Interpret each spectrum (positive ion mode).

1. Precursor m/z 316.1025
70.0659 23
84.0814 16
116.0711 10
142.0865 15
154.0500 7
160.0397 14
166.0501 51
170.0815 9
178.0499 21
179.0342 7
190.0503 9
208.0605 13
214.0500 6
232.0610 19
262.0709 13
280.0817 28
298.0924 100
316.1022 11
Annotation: Ion C13H18NO8+, likely [M+H]+ of C13H17NO8; structure open. Confidence 0.97. tR 0.4 min.

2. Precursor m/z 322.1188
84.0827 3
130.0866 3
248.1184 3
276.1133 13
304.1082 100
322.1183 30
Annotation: Ion C18H16N3O3+, likely [M+H]+ of C18H15N3O3; structure open. Confidence 0.87. tR 0.4 min.
Structure candidates for C18H15N3O3 [M+H]+, most likely first: Brevianamide M, O=C1NC(O)c2nc3ccccc3c(=O)n2C1Cc1ccccc1, p=50% | O=C1C2=C(C3=NCCc4c[nH]c1c43)C1(C=CC(=O)C3OC31)CCN2 (in silico), p=5% | none of these, p=45%

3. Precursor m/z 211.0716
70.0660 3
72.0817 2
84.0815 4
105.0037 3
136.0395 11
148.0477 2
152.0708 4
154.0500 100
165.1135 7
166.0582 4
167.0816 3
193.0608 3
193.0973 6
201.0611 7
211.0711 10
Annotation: Ion C9H11N2O4+, likely [M+H]+ of C9H10N2O4; structure open. Confidence 0.96. tR 0.4 min.

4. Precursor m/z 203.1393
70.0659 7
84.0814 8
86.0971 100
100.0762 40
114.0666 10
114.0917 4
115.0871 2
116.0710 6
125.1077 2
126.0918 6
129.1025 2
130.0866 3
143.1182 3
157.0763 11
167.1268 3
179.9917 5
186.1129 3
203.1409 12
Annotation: Ion C9H19N2O3+, likely [M+H]+ of C9H18N2O3; structure open. Confidence 0.82. tR 0.4 min.
Structure candidates for C9H18N2O3 [M+H]+, most likely first: Leu-ala, CC(C)CC(N)C(=O)NC(C)C(=O)O, p=7% | 2-(3-aminopropanoylamino)-3-methylpentanoic acid, CCC(C)C(NC(=O)CCN)C(=O)O, p=4% | none of these, p=89%

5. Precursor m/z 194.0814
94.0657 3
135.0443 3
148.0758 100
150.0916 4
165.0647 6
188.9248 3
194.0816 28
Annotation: Ion formula C10H12NO3+; adduct and structure open. Confidence 0.99. tR 0.4 min.

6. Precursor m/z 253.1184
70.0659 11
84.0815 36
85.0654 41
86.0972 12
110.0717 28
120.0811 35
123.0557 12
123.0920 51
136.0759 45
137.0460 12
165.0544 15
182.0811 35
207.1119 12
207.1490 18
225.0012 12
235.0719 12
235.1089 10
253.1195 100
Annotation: Ion C12H17N2O4+, likely [M+H]+ of C12H16N2O4; structure open. Confidence 0.91. tR 0.4 min.
Structure candidates for C12H16N2O4 [M+H]+, most likely first: CC(N)C(=O)NC(Cc1ccc(O)cc1)C(=O)O, p=20% | none of these, p=80%

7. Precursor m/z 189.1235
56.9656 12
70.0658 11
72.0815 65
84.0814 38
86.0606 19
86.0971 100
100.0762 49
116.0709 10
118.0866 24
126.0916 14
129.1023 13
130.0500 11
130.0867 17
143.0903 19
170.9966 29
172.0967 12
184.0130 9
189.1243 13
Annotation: Ion C8H17N2O3+, likely [M+H]+ of C8H16N2O3; structure open. Confidence 0.80. tR 0.4 min.
Structure candidates for C8H16N2O3 [M+H]+, most likely first: N-alpha-acetyllysine, CC(=O)NC(CCCCN)C(=O)O, p=6% | 2-(5-aminopentanoylamino)propanoic acid, CC(NC(=O)CCCCN)C(=O)O, p=6% | Ala-Val, CC(N)C(=O)NC(C(=O)O)C(C)C, p=5% | 2-(3-aminopropanoylamino)-3-methylbutanoic acid, CC(C)C(NC(=O)CCN)C(=O)O, p=3% | none of these, p=80%

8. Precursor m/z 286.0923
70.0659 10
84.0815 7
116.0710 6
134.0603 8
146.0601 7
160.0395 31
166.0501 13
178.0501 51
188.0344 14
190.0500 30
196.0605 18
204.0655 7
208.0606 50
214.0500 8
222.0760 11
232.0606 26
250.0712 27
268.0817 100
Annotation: Ion C12H16NO7+, likely [M+H]+ of C12H15NO7; structure open. Confidence 0.98. tR 0.5 min.

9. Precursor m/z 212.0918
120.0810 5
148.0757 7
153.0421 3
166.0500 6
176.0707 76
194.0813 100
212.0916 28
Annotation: Ion formula C10H14NO4+; adduct and structure open. Confidence 1.00. tR 0.5 min.

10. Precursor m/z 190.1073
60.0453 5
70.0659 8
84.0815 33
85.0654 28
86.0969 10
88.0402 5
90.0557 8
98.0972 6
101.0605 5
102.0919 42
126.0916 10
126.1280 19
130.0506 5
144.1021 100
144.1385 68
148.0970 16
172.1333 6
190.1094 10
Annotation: Ion formula C8H16NO4+; adduct and structure open. Likely class: Carboxylic acids and derivatives. Confidence 1.00. tR 0.5 min.

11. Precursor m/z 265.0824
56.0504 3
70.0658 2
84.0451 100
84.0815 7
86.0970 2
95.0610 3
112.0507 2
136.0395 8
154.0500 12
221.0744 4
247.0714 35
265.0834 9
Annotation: Ion formula C12H13N2O5+; adduct and structure open. Confidence 1.00. tR 0.5 min.
Structure candidates for C12H12N2O5 [M+H]+, most likely first: O=C1CCC(C(=O)Nc2ccc(O)c(C(=O)O)c2)N1, p=11% | O=C1CCC(C(=O)Nc2cc(C(=O)O)ccc2O)N1, p=4% | none of these, p=85%

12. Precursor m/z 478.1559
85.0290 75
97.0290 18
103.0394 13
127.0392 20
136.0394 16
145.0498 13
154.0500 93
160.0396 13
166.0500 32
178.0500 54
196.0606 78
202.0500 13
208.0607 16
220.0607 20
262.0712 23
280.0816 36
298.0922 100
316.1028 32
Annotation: Ion formula C19H28NO13+; adduct and structure open. Confidence 1.00. tR 0.5 min.

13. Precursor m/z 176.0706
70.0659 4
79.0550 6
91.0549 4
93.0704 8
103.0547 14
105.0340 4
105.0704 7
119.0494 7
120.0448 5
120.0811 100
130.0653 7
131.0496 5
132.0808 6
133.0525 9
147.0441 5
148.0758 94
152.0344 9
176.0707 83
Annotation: Ion formula C10H10NO2+; adduct and structure open. Possibly formed in the source. Confidence 0.99. Co-elutes with scan 9, which gives this ion as a fragment: possibly formed in the source. tR 0.5 min.

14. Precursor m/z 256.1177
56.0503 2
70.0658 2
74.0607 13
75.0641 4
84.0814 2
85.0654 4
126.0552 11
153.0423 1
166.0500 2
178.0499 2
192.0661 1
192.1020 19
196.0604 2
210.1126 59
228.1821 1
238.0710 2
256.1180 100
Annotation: Ion C12H18NO5+, likely [M+H]+ of C12H17NO5; structure open. Likely class: Carboxylic acids and derivatives. Confidence 0.87. tR 0.5 min.

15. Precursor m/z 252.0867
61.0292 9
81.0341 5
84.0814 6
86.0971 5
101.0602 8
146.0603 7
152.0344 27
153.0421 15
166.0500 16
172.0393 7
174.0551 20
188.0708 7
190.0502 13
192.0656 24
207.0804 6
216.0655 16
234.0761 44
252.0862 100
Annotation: Ion formula C12H14NO5+; adduct and structure open. Confidence 0.99. tR 0.5 min.

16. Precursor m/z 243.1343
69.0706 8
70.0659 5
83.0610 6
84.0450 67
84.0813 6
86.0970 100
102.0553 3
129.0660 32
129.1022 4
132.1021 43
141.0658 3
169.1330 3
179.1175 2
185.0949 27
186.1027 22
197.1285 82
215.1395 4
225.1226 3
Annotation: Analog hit: Pyroglutamylvaline | CC(C)C(NC(=O)C1CCC(=O)N1)C(=O)O | [M+H]+ | delta +14.0157 | +CH2. 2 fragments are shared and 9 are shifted. So [M+H]+ of C11H18N2O4. Likely change: one more CH2 (methylated form or homolog). The scaffold is a hypothesis. tR 0.5 min.

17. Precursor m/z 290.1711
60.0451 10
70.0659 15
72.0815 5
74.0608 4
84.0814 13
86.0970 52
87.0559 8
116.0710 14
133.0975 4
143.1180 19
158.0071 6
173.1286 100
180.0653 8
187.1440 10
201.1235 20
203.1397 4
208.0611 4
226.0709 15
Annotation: Ion C12H24N3O5+, likely [M+H]+ of C12H23N3O5; structure open. Confidence 0.91. tR 0.5 min.
Structure candidates for C12H23N3O5 [M+H]+, most likely first: Gly-Thr-Ile, CCC(C)C(NC(=O)C(NC(=O)CN)C(C)O)C(=O)O, p=8% | Ser-Ala-Ile, CCC(C)C(NC(=O)C(C)NC(=O)C(N)CO)C(=O)O, p=4% | Gly-Ile-Thr, CCC(C)C(NC(=O)CN)C(=O)NC(C(=O)O)C(C)O, p=4% | none of these, p=84%

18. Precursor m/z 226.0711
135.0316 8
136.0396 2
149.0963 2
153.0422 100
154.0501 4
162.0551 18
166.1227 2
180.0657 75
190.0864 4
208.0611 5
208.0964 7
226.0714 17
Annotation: Ion C10H12NO5+, likely [M+H]+ of C10H11NO5; structure open. Likely class: Carboxylic acids and derivatives. Confidence 1.00. tR 0.6 min.
Structure candidates for C10H11NO5 [M+H]+, most likely first: CC(Nc1cc(C(=O)O)ccc1O)C(=O)O, p=30% | none of these, p=70%

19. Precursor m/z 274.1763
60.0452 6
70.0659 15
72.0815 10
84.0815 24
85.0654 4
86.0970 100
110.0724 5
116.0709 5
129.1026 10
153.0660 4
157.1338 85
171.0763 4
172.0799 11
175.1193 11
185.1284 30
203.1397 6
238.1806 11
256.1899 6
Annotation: Ion C12H24N3O4+, likely [M+H]+ of C12H23N3O4; structure open. Confidence 0.97. tR 0.6 min.
Structure candidates for C12H23N3O4 [M+H]+, most likely first: Ile-Ala-Ala, CCC(C)C(N)C(=O)NC(C)C(=O)NC(C)C(=O)O, p=15% | Leu-Ala-Ala, CC(C)CC(N)C(=O)NC(C)C(=O)NC(C)C(=O)O, p=11% | none of these, p=74%

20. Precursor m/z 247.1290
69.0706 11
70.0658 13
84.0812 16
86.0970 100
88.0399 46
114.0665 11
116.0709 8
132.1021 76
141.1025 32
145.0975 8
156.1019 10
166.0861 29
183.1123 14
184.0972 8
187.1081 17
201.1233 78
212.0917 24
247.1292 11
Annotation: [M+H]+ of C10H18N2O5. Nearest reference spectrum aspartylleucine, CC(C)CC(NC(=O)C(N)CC(=O)O)C(=O)O; the fit is partial, so an isomer is as likely. tR 0.6 min.

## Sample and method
Sample origin: Homo sapiens
Mass spectrometer: Q Exactive
Treatment: anti-inflammatory diet
Clinical group: rheumatoid arthritis
Material: feces
Time: visit T3
Extract: methanol-water (1:1)
Method: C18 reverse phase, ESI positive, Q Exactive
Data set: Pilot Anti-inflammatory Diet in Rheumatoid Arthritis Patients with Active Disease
Keywords: rheumatoid arthritis, diet
Accession: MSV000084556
